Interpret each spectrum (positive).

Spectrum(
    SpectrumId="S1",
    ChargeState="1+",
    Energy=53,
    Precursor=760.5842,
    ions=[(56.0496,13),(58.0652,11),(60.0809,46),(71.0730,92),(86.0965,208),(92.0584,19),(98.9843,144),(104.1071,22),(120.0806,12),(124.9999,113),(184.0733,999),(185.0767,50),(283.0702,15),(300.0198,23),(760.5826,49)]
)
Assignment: phosphatidylcholine; PC 34:1; C42H82NO8P; [M+H]+. Only the total of carbons and double bonds is known. Retention time: 9.7 min.
Peak assignments: m/z 760.5826 precursor; m/z 184.0733 C5H15NO4P+; m/z 124.9999 C2H6O4P+; m/z 98.9843 H4O4P+; m/z 86.0965 C5H12N+; m/z 60.0809 C3H10N+

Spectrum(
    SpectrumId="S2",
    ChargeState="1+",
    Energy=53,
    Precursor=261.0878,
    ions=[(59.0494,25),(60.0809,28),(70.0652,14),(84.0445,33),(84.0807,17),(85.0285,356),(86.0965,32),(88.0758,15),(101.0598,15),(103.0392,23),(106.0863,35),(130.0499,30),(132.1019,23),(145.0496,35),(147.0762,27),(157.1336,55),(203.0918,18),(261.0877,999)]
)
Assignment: C8H18N2O4S, seen as [M+Na]+; assigned to 4-(2-Hydroxyethyl)-1-piperazineethanesulfonic acid, O=S(=O)(O)CCN1CCN(CCO)CC1. Likely class: Diazinanes. This ion alone may not settle the call. Confidence 0.90. Retention time: 9.7 min.
Peak assignments: m/z 261.0877 precursor; m/z 157.1336 C8H17N2O+; m/z 147.0762 C5H11N2O3+; m/z 145.0496 C6H9O4+; m/z 132.1019 C6H14NO2+; m/z 130.0499 C5H8NO3+; m/z 106.0863 C4H12NO2+; m/z 103.0392 C4H7O3+; m/z 101.0598 C5H9O2+; m/z 88.0758 C4H10NO+; m/z 86.0965 C5H12N+; m/z 85.0285 C4H5O2+; m/z 84.0807 C5H10N+; m/z 84.0445 C4H6NO+; m/z 60.0809 C3H10N+; m/z 59.0494 C3H7O+

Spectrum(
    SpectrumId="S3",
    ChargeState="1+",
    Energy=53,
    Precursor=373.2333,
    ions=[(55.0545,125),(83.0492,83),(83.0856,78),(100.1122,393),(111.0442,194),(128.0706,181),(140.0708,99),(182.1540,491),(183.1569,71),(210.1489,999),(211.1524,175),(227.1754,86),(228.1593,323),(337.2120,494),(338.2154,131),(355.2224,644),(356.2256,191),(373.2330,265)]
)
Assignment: Ion formula C18H33N2O6+; adduct and structure open. Confidence 0.98. Retention time: 9.6 min.
Peak assignments: m/z 373.2330 precursor; m/z 355.2224 C18H31N2O5+; m/z 337.2120 C18H29N2O4+; m/z 228.1593 C12H22NO3+; m/z 227.1754 C12H23N2O2+; m/z 210.1489 C12H20NO2+; m/z 182.1540 C11H20NO+; m/z 140.0708 C7H10NO2+; m/z 128.0706 C6H10NO2+; m/z 111.0442 C6H7O2+; m/z 100.1122 C6H14N+; m/z 83.0856 C6H11+; m/z 83.0492 C5H7O+; m/z 55.0545 C4H7+

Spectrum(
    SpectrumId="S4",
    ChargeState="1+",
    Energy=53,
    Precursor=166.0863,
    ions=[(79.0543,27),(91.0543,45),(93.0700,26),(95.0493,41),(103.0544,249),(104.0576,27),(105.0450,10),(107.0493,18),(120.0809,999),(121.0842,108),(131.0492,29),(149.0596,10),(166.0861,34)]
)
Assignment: Phenylalanine, C9H11NO2, [M+H]+, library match (level 2). SMILES NC(Cc1ccccc1)C(=O)O. Class: Organic acids and derivatives > Carboxylic acids and derivatives. Retention time: 9.7 min.
Peak assignments: m/z 166.0861 precursor; m/z 131.0492 C9H7O+; m/z 120.0809 C8H10N+; m/z 107.0493 C7H7O+; m/z 103.0544 C8H7+; m/z 93.0700 C7H9+; m/z 91.0543 C7H7+; m/z 79.0543 C6H7+

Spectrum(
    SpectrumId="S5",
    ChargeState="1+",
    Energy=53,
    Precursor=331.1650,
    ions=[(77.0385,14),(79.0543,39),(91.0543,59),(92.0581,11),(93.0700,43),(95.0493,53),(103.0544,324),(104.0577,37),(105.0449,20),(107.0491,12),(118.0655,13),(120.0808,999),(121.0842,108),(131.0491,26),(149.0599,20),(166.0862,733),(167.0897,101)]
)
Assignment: Ion formula C18H23N2O4+; adduct and structure open. Likely class: Carboxylic acids and derivatives. Confidence 1.00. Retention time: 9.7 min.
Peak assignments: m/z 166.0862 C9H12NO2+; m/z 120.0808 C8H10N+; m/z 103.0544 C8H7+; m/z 95.0493 C6H7O+; m/z 93.0700 C7H9+; m/z 91.0543 C7H7+

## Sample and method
Instrument: Thermo Q Exactive Orbitrap
Method: MS/MS positive mode
Run type: pooled QC
Sample: chromatography: HILIC; SeQuant ZIC-pHILIC (150 x 4.2 mm, 5 um); material: Cultured cells
Study: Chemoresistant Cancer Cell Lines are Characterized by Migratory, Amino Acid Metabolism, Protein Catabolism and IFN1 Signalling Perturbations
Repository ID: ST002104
